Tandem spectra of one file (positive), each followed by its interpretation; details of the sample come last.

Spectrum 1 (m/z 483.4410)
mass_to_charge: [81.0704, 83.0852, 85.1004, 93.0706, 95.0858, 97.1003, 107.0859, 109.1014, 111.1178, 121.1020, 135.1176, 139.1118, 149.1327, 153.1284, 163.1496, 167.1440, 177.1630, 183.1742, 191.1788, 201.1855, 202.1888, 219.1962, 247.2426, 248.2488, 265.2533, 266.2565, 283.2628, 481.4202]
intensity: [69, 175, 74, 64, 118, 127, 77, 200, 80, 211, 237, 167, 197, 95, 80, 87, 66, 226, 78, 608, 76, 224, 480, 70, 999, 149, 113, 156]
annotation: [null, null, null, null, null, null, "C8H11+", "C8H13+", "C8H15+", "C9H13+", "C10H15+", "C9H15O+", "C11H17+", "C10H17O+", "C12H19+", "C11H19O+", "C13H21+", null, "C14H23+", "C12H25O2+", null, "C12H27O3+", "C18H31+", null, "C18H33O+", null, "C18H35O2+", null]
Best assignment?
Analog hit: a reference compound | CCCCCCCCCCCCCCCCCCCC(OC(=O)CCCCCCCCCCC)C(=O)O | [M+H]+ | delta -42.0470 | -C3H6. That gives C30H58O4 ([M+H]+). Treat the relationship as a lead only. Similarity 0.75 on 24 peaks. tR 10.6 min.

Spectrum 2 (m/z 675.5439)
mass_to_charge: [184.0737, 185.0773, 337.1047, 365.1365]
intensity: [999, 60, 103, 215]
annotation: ["C5H15NO4P+", null, null, null]
Annotation?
Lipid: SM 32:1;O2 (C37H75N2O6P, [M+H]+). Sum composition; the individual chains are not resolved. tR 9.3 min.

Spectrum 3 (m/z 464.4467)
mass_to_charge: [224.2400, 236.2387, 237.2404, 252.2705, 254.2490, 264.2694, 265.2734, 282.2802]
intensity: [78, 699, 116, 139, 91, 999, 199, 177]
annotation: ["C15H30N+", "C16H30N+", null, "C17H34N+", "C16H32NO+", "C18H34N+", null, "C18H36NO+"]
What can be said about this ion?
ceramide; Cer 30:1;O2; C30H59NO3; [M+H-H2O]+. Sum composition; the individual chains are not resolved. tR 9.7 min.

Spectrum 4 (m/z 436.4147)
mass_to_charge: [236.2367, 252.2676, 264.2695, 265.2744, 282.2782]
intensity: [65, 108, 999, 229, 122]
annotation: ["C16H30N+", "C17H34N+", "C18H34N+", null, "C18H36NO+"]
Annotation?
[M+H-H2O]+ of Cer 28:1;O2, C28H55NO3 (rule-based lipid annotation). tR 9.2 min.

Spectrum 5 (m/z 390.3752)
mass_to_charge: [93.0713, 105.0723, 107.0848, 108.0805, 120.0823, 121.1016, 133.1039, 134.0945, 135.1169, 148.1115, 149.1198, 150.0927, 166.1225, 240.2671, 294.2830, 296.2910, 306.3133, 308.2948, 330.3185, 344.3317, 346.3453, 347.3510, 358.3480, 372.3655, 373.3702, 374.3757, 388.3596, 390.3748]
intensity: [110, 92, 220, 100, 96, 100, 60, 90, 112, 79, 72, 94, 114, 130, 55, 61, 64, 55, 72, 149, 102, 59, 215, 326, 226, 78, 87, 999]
annotation: ["C7H9+", null, "C8H11+", "C7H10N+", "C8H10N+", "C9H13+", null, null, "C10H15+", "C10H14N+", null, "C9H12NO+", "C10H16NO+", "C16H34N+", "C19H36NO+ loss of C7H12", null, "C21H40N+ loss of C5H8O", "C20H38NO+ loss of C6H10", "C23H40N+ loss of C3H8O", "C24H42N+ loss of C2H6O", "C24H44N+ loss of C2H4O", null, "C25H44N+ loss of CH4O", "C26H46N+ loss of H2O", null, null, null, "C26H48NO+ (precursor)"]
Identity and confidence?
Best ion formula, uncertain: C26H48NO+. tR 9.7 min.

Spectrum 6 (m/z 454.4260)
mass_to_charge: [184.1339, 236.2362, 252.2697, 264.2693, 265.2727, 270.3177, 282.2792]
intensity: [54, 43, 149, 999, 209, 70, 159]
annotation: ["C10H18NO2+", "C16H30N+", "C17H34N+", "C18H34N+", null, "C18H40N+", "C18H36NO+"]
Which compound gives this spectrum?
ceramide; Cer 28:1;O2; C28H55NO3; [M+H]+. Only the total of carbons and double bonds is known. tR 9.2 min.

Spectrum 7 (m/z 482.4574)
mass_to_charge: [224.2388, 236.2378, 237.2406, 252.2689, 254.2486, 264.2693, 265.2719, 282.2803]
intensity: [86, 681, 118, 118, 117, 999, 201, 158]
annotation: ["C15H30N+", "C16H30N+", null, "C17H34N+", "C16H32NO+", "C18H34N+", null, "C18H36NO+"]
What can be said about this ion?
ceramide; Cer 30:1;O2; C30H59NO3; [M+H]+. tR 9.7 min.

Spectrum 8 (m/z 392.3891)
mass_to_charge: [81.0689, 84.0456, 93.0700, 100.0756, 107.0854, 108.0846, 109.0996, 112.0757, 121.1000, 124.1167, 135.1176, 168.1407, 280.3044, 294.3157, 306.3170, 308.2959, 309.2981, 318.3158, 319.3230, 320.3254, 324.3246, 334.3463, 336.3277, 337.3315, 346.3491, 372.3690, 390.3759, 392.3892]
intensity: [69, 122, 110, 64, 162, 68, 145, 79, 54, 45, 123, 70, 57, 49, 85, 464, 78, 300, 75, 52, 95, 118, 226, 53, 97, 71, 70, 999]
annotation: ["C6H9+", "C4H6NO+", "C7H9+", "C5H10NO+", "C8H11+", null, "C8H13+", "C6H10NO+", "C9H13+", null, "C10H15+", "C10H18NO+", null, "C20H40N+ loss of C6H10O", "C21H40N+ loss of C5H10O", "C20H38NO+ loss of C6H12", null, "C22H40N+ loss of C4H10O", null, null, "C21H42NO+ loss of C5H8", "C23H44N+ loss of C3H6O", "C22H42NO+ loss of C4H8", null, "C24H44N+ loss of C2H6O", null, null, "C26H50NO+ (precursor)"]
Best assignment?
Formula only (level 4): C26H49NO, [M+H]+. tR 9.6 min.

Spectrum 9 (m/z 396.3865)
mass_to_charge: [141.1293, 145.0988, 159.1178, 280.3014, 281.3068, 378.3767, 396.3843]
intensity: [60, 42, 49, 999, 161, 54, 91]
annotation: ["C9H17O+", null, "C12H15+", "C19H38N+", null, "C25H48NO+ loss of H2O", "C25H50NO2+ (precursor)"]
What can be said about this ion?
Composition C25H50NO2+; not identified further. tR 8.8 min.

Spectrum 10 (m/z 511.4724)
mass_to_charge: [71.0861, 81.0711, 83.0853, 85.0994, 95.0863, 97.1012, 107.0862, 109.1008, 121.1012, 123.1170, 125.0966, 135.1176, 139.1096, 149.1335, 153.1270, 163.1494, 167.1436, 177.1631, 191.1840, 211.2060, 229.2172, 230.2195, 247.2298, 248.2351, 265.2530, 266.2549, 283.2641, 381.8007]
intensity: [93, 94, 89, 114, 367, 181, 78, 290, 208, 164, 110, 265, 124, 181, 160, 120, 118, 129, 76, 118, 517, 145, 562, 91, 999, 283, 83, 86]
annotation: ["C5H11+", "C6H9+", "C6H11+", null, "C7H11+", "C7H13+", "C8H11+", "C8H13+", "C9H13+", "C9H15+", "C8H13O+", "C10H15+", null, "C11H17+", "C10H17O+", "C12H19+", "C11H19O+", "C13H21+", null, "C14H27O+", "C14H29O2+", null, "C14H31O3+", null, "C18H33O+", null, "C18H35O2+", null]
Which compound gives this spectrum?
Composition C32H63O4+; not identified further. Class: Fatty Acyls. tR 11.1 min.

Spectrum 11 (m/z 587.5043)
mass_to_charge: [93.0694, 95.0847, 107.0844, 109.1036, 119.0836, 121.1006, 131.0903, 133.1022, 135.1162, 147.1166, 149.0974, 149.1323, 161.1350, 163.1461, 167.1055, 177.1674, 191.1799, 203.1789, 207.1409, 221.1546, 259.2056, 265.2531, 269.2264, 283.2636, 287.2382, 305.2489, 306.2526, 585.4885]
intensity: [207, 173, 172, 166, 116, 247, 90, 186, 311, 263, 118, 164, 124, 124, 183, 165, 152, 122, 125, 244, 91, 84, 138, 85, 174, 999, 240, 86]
annotation: ["C7H9+", "C7H11+", "C8H11+", null, null, "C9H13+", null, "C10H13+", "C10H15+", "C11H15+", "C10H13O+", "C11H17+", null, null, "C10H15O2+", null, "C14H23+", "C15H23+", "C13H19O2+", "C14H21O2+", "C18H27O+", "C18H33O+", "C20H29+", "C18H35O2+", "C20H31O+", "C20H33O2+", null, null]
Annotation?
Composition C38H67O4+; not identified further. Class: Fatty Acyls. tR 11.0 min.

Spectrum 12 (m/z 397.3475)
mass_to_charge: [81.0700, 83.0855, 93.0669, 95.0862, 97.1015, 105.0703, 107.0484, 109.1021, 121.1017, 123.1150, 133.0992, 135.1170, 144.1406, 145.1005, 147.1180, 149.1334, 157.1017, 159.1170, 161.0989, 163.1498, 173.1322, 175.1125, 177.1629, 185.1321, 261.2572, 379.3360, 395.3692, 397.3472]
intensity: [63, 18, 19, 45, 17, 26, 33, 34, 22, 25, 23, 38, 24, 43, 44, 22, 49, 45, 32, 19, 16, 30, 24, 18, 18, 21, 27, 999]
annotation: ["C6H9+", "C6H11+", null, "C7H11+", "C7H13+", "C8H9+", "C7H7O+", "C8H13+", "C9H13+", null, null, "C10H15+", null, "C11H13+", "C11H15+", "C11H17+", "C12H13+", "C12H15+", null, "C12H19+", "C13H17+", "C12H15O+", "C13H21+", "C14H17+", "C19H33+", "C28H43+ loss of H2O", null, "C28H45O+ (precursor)"]
Best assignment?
Composition C28H45O+; not identified further. Class: Steroids and steroid derivatives. tR 10.4 min.
Ranked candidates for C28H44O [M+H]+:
- ergosta-5,7,24(28)-trien-3beta-ol, C=C(CCC(C)C1CCC2C3=CC=C4CC(O)CCC4(C)C3CCC21C)C(C)C 0.21
- not listed 0.79

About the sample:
Source: Homo sapiens
Instrument: maXis
Preparation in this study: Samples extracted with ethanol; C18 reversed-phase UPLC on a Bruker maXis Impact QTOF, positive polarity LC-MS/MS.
Clinical group: healthy late preterm infant
Method: C18 RP-UPLC maXis Impact positive mode
Material: feces
Keywords: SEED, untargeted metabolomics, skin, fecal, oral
